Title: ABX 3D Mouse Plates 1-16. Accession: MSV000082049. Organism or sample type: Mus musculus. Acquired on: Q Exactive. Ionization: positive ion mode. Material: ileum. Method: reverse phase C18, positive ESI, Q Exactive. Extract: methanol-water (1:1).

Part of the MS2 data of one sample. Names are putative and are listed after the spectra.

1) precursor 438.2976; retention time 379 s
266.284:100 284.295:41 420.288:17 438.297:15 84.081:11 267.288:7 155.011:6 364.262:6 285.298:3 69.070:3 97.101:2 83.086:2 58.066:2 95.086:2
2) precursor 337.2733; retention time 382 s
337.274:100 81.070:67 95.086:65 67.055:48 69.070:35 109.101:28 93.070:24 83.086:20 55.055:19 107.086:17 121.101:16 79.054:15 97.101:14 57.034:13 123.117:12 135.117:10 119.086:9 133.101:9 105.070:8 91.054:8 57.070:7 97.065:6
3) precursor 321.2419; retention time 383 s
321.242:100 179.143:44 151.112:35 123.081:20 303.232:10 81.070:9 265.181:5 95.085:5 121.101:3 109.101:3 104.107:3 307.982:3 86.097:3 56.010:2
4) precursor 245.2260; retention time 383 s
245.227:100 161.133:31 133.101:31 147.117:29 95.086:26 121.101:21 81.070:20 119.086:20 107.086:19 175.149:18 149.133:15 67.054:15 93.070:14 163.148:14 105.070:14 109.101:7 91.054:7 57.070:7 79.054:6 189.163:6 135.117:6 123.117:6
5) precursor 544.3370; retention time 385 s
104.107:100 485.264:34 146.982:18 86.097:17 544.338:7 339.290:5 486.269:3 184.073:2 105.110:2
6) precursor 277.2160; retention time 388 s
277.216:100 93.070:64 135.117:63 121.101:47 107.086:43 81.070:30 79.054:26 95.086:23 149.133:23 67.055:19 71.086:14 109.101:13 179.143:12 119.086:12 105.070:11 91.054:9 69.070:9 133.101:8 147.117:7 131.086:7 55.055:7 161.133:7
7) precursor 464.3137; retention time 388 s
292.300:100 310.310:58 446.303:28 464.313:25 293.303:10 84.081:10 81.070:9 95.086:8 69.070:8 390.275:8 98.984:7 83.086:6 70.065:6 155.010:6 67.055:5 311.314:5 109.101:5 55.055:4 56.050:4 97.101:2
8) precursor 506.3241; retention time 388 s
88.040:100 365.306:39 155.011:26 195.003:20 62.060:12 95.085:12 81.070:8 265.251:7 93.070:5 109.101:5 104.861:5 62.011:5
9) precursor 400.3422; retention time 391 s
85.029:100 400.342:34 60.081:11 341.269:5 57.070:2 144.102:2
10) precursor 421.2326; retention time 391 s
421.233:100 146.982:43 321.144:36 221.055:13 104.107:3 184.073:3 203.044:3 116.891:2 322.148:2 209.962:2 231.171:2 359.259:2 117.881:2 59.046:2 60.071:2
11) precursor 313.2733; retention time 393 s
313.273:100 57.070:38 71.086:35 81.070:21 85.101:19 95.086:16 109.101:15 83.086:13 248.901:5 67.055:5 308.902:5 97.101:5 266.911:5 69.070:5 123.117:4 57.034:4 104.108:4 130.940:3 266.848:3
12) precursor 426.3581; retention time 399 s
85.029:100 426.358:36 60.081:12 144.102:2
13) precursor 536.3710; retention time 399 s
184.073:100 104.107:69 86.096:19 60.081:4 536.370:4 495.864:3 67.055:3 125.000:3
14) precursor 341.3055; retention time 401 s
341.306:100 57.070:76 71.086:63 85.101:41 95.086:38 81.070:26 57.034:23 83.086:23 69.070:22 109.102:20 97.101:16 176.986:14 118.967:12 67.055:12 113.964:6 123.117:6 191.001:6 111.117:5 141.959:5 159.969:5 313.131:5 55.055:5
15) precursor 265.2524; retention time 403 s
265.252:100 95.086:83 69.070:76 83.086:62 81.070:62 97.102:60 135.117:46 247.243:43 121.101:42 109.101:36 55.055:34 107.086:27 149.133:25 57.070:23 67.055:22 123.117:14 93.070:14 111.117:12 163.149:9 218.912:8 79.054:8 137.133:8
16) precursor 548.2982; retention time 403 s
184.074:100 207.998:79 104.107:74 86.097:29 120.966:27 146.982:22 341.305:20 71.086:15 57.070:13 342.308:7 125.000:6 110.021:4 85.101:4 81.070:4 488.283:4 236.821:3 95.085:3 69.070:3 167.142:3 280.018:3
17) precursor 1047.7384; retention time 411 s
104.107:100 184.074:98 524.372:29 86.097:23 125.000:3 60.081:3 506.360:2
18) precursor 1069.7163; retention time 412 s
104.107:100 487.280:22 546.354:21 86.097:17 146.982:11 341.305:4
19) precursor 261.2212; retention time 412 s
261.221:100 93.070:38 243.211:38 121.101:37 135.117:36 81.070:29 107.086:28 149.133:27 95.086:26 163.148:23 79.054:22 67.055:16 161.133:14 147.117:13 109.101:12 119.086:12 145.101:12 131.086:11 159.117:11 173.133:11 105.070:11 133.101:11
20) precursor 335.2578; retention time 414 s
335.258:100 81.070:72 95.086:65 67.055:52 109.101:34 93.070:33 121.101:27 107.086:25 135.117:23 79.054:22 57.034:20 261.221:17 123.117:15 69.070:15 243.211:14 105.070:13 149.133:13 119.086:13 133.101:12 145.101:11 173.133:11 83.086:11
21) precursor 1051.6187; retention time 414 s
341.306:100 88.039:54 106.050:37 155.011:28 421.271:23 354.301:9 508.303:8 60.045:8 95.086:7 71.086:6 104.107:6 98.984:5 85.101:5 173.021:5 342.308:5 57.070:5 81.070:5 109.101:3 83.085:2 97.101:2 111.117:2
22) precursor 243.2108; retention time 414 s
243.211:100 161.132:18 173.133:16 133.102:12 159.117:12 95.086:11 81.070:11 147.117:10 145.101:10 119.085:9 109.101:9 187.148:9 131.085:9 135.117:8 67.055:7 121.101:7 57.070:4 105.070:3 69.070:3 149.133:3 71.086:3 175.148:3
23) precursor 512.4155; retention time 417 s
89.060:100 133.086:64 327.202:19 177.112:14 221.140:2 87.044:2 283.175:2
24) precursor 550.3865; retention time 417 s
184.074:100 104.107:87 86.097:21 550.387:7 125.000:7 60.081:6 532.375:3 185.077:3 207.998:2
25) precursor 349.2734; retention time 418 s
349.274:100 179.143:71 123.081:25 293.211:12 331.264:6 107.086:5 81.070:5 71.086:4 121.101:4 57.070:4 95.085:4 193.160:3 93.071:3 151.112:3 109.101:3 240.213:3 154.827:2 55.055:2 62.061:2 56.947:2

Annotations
1 (438.2976): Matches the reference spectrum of LPE O-16:1: C21H44NO6P, ion [M+H]+.
Peak formulas, by exact mass: 83.086: C6H11+; 84.081: C5H10N+; 95.086: C7H11+; 97.101: C7H13+; 155.011: C3H8O5P+; 266.284: C18H36N+; 284.295: C18H38NO+; 364.262: C18H39NO4P+ (loss of C3H6O2); 420.288: C21H43NO5P+ (loss of H2O); 438.297: precursor
2 (337.2733): Ion formula C21H37O3+; adduct and structure open. Estimated probability 1.00.
Peak formulas, by exact mass: 55.055: C4H7+; 57.034: C3H5O+; 57.070: C4H9+; 67.055: C5H7+; 69.070: C5H9+; 79.054: C6H7+; 81.070: C6H9+; 83.086: C6H11+; 91.054: C7H7+; 93.070: C7H9+; 95.086: C7H11+; 97.065: C6H9O+; 97.101: C7H13+; 105.070: C8H9+; 107.086: C8H11+; 109.101: C8H13+; 119.086: C9H11+; 121.101: C9H13+; 123.117: C9H15+; 133.101: C10H13+; 135.117: C10H15+; 337.274: precursor
3 (321.2419): Ion formula C20H33O3+; adduct and structure open.
Peak formulas, by exact mass: 81.070: C6H9+; 95.085: C7H11+; 109.101: C8H13+; 121.101: C9H13+; 123.081: C8H11O+; 151.112: C10H15O+; 179.143: C12H19O+; 265.181: C16H25O3+ (loss of C4H8); 303.232: C20H31O2+ (loss of H2O); 321.242: precursor
4 (245.2260): Ion formula C18H29+; adduct and structure open.
Peak formulas, by exact mass: 57.070: C4H9+; 67.054: C5H7+; 79.054: C6H7+; 81.070: C6H9+; 91.054: C7H7+; 93.070: C7H9+; 95.086: C7H11+; 105.070: C8H9+; 107.086: C8H11+; 109.101: C8H13+; 119.086: C9H11+; 121.101: C9H13+; 123.117: C9H15+; 133.101: C10H13+; 135.117: C10H15+; 147.117: C11H15+ (loss of C7H14); 149.133: C11H17+ (loss of C7H12); 161.133: C12H17+ (loss of C6H12); 163.148: C12H19+ (loss of C6H10); 175.149: C13H19+ (loss of C5H10); 189.163: C14H21+ (loss of C4H8); 245.227: precursor
5 (544.3370): [M+Na]+ of LPC 18:1, C26H52NO7P; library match, given at the level the spectrum supports. Double-bond position and branching are not determined.
Peak formulas, by exact mass: 86.097: C5H12N+; 104.107: C5H14NO+; 146.982: C2H5NaO4P+; 339.290: C21H39O3+; 485.264: C23H43NaO7P+ (loss of C3H9N); 544.338: precursor
6 (277.2160): Ion formula C18H29O2+; adduct and structure open.
Peak formulas, by exact mass: 55.055: C4H7+; 67.055: C5H7+; 69.070: C5H9+; 71.086: C5H11+; 79.054: C6H7+; 81.070: C6H9+; 91.054: C7H7+; 93.070: C7H9+; 95.086: C7H11+; 105.070: C8H9+; 107.086: C8H11+; 109.101: C8H13+; 119.086: C9H11+; 121.101: C9H13+; 131.086: C10H11+; 133.101: C10H13+; 135.117: C10H15+; 147.117: C11H15+; 149.133: C11H17+; 161.133: C12H17+; 179.143: C12H19O+ (loss of C6H10O); 277.216: precursor
7 (464.3137): Likely formula C23H46NO6P ([M+H]+, ion C23H47NO6P+). Likely class: Glycerophospholipids.
Peak formulas, by exact mass: 67.055: C5H7+; 69.070: C5H9+; 70.065: C4H8N+; 81.070: C6H9+; 83.086: C6H11+; 84.081: C5H10N+; 95.086: C7H11+; 98.984: H4O4P+; 109.101: C8H13+; 155.010: C3H8O5P+; 292.300: C20H38N+; 310.310: C20H40NO+; 446.303: C23H45NO5P+ (loss of H2O); 464.313: precursor
Ranked candidates for C23H46NO6P [M+H]+: CCCCCC=CCC=CCCCCCCCCNCCOP(=O)(O)OCC(O)CO (in silico) (0.13); something else (0.87)
8 (506.3241): Lipid: LPE 20:2 (C25H48NO7P, [M+H]+).
Peak formulas, by exact mass: 62.060: C2H8NO+; 81.070: C6H9+; 88.040: C3H6NO2+; 93.070: C7H9+; 95.085: C7H11+; 109.101: C8H13+; 155.011: C3H8O5P+; 365.306: C23H41O3+
9 (400.3422): Ion formula C23H46NO4+; adduct and structure open. Likely class: Fatty Acyls. Estimated probability 1.00.
Peak formulas, by exact mass: 60.081: C3H10N+; 85.029: C4H5O2+; 341.269: C20H37O4+ (loss of C3H9N); 400.342: precursor
10 (421.2326): Likely formula C18H39O7P ([M+Na]+, ion C18H39NaO7P+). Likely class: Organic phosphoric acids and derivatives. Estimated probability 0.98.
Peak formulas, by exact mass: 146.982: C2H5NaO4P+; 203.044: C6H13NaO4P+; 221.055: C6H15NaO5P+; 321.144: C12H27NaO6P+; 421.233: precursor
Ranked candidates for C18H39O7P [M+Na]+: Tri(butoxyethyl)phosphate, CCCCOCCOP(=O)(OCCOCCCC)OCCOCCCC (0.17); something else (0.83)
11 (313.2733): Ion formula C19H37O3+; adduct and structure open. Estimated probability 1.00.
Peak formulas, by exact mass: 57.034: C3H5O+; 57.070: C4H9+; 67.055: C5H7+; 69.070: C5H9+; 71.086: C5H11+; 81.070: C6H9+; 83.086: C6H11+; 85.101: C6H13+; 95.086: C7H11+; 97.101: C7H13+; 109.101: C8H13+; 123.117: C9H15+; 313.273: precursor
12 (426.3581): Ion formula C25H48NO4+; adduct and structure open. Likely class: Fatty Acyls. Estimated probability 1.00.
Peak formulas, by exact mass: 60.081: C3H10N+; 85.029: C4H5O2+; 426.358: precursor
13 (536.3710): LPC 19:1, C27H54NO7P, [M+H]+; lysophosphatidylcholine by its class-specific fragments. The chain is known only by its carbons and double bonds.
Peak formulas, by exact mass: 60.081: C3H10N+; 86.096: C5H12N+; 104.107: C5H14NO+; 184.073: C5H15NO4P+; 536.370: precursor
14 (341.3055): Ion formula C21H41O3+; adduct and structure open. Likely class: Glycerolipids. Possibly formed in the source. Estimated probability 1.00.
Peak formulas, by exact mass: 55.055: C4H7+; 57.034: C3H5O+; 57.070: C4H9+; 67.055: C5H7+; 69.070: C5H9+; 71.086: C5H11+; 81.070: C6H9+; 83.086: C6H11+; 85.101: C6H13+; 95.086: C7H11+; 97.101: C7H13+; 109.102: C8H13+; 111.117: C8H15+; 123.117: C9H15+; 341.306: precursor
15 (265.2524): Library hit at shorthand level: FA 18:1 | C18H34O2 | [M+H-H2O]+. Compound class: fatty acid.
Peak formulas, by exact mass: 55.055: C4H7+; 57.070: C4H9+; 67.055: C5H7+; 69.070: C5H9+; 79.054: C6H7+; 81.070: C6H9+; 83.086: C6H11+; 93.070: C7H9+; 95.086: C7H11+; 97.102: C7H13+; 107.086: C8H11+; 109.101: C8H13+; 111.117: C8H15+; 121.101: C9H13+; 123.117: C9H15+; 135.117: C10H15+; 137.133: C10H17+; 149.133: C11H17+; 163.149: C12H19+; 247.243: C18H31+ (loss of H2O); 265.252: precursor
16 (548.2982): Ion formula C24H48NNaO9P+; adduct and structure open. Likely class: Glycerophospholipids.
Peak formulas, by exact mass: 57.070: C4H9+; 71.086: C5H11+; 81.070: C6H9+; 85.101: C6H13+; 86.097: C5H12N+; 104.107: C5H14NO+; 110.021: C3H5NNaO2+; 146.982: C2H5NaO4P+; 207.998: C3H8NNaO6P+; 341.305: C21H41O3+
17 (1047.7384): Ion formula C52H109N2O14P2+; adduct and structure open. Likely class: Glycerophospholipids.
Peak formulas, by exact mass: 86.097: C5H12N+; 104.107: C5H14NO+; 184.074: C5H15NO4P+
18 (1069.7163): Ion formula C52H108N2NaO14P2+; adduct and structure open. Likely class: Glycerophospholipids. Estimated probability 0.99.
Peak formulas, by exact mass: 86.097: C5H12N+; 104.107: C5H14NO+; 146.982: C2H5NaO4P+
19 (261.2212): Ion formula C18H29O+; adduct and structure open. Estimated probability 1.00.
Peak formulas, by exact mass: 67.055: C5H7+; 79.054: C6H7+; 81.070: C6H9+; 93.070: C7H9+; 95.086: C7H11+; 105.070: C8H9+; 107.086: C8H11+; 109.101: C8H13+; 119.086: C9H11+; 121.101: C9H13+; 131.086: C10H11+; 133.101: C10H13+; 135.117: C10H15+; 145.101: C11H13+; 147.117: C11H15+; 149.133: C11H17+; 159.117: C12H15+; 161.133: C12H17+; 163.148: C12H19+ (loss of C6H10O); 173.133: C13H17+ (loss of C5H12O); 243.211: C18H27+ (loss of H2O); 261.221: precursor
20 (335.2578): Ion formula C21H35O3+; adduct and structure open. Estimated probability 1.00.
Peak formulas, by exact mass: 57.034: C3H5O+; 67.055: C5H7+; 69.070: C5H9+; 79.054: C6H7+; 81.070: C6H9+; 83.086: C6H11+; 93.070: C7H9+; 95.086: C7H11+; 105.070: C8H9+; 107.086: C8H11+; 109.101: C8H13+; 119.086: C9H11+; 121.101: C9H13+; 123.117: C9H15+; 133.101: C10H13+; 135.117: C10H15+; 145.101: C11H13+; 149.133: C11H17+; 173.133: C13H17+; 243.211: C18H27+ (loss of C3H8O3); 261.221: C18H29O+ (loss of C3H6O2); 335.258: precursor
21 (1051.6187): Ion formula C48H97N2O18P2+; adduct and structure open. Likely class: Glycerophospholipids. Estimated probability 0.96.
Peak formulas, by exact mass: 57.070: C4H9+; 60.045: C2H6NO+; 71.086: C5H11+; 81.070: C6H9+; 85.101: C6H13+; 88.039: C3H6NO2+; 95.086: C7H11+; 98.984: H4O4P+; 104.107: C5H14NO+; 106.050: C3H8NO3+; 155.011: C3H8O5P+; 173.021: C3H10O6P+; 341.306: C21H41O3+; 354.301: C21H40NO3+; 508.303: C24H47NO8P+
22 (243.2108): Tentative composition C18H27+. Estimated probability 0.78.
Peak formulas, by exact mass: 57.070: C4H9+; 67.055: C5H7+; 69.070: C5H9+; 71.086: C5H11+; 81.070: C6H9+; 95.086: C7H11+; 105.070: C8H9+; 109.101: C8H13+; 119.085: C9H11+; 121.101: C9H13+; 131.085: C10H11+; 133.102: C10H13+; 135.117: C10H15+; 145.101: C11H13+ (loss of C7H14); 147.117: C11H15+ (loss of C7H12); 149.133: C11H17+ (loss of C7H10); 159.117: C12H15+ (loss of C6H12); 161.132: C12H17+ (loss of C6H10); 173.133: C13H17+ (loss of C5H10); 175.148: C13H19+ (loss of C5H8); 187.148: C14H19+ (loss of C4H8); 243.211: precursor
23 (512.4155): Likely formula C26H54O8 ([M+NH4]+, ion C26H58NO8+). Likely class: Organooxygen compounds. Estimated probability 0.96.
Peak formulas, by exact mass: 89.060: C4H9O2+; 133.086: C6H13O3+; 177.112: C8H17O4+; 327.202: C14H31O8+
Ranked candidates for C26H54O8 [M+NH4]+: Dodecylheptaglycol, CCCCCCCCCCCCOCCOCCOCCOCCOCCOCCOCCO (0.30); CCCCCCCCCCC(C)OCCOCCOCCOCCOCCOCCOCCO (in silico) (0.05); something else (0.65)
24 (550.3865): LPC 20:1, C28H56NO7P, [M+H]+; lysophosphatidylcholine by its class-specific fragments. The chain is known only by its carbons and double bonds.
Peak formulas, by exact mass: 60.081: C3H10N+; 86.097: C5H12N+; 104.107: C5H14NO+; 125.000: C2H6O4P+; 184.074: C5H15NO4P+; 550.387: precursor
25 (349.2734): Ion formula C22H37O3+; adduct and structure open. Estimated probability 0.99.
Peak formulas, by exact mass: 57.070: C4H9+; 71.086: C5H11+; 81.070: C6H9+; 93.071: C7H9+; 95.085: C7H11+; 107.086: C8H11+; 109.101: C8H13+; 121.101: C9H13+; 123.081: C8H11O+; 151.112: C10H15O+; 179.143: C12H19O+; 193.160: C13H21O+; 293.211: C18H29O3+ (loss of C4H8); 331.264: C22H35O2+ (loss of H2O); 349.274: precursor
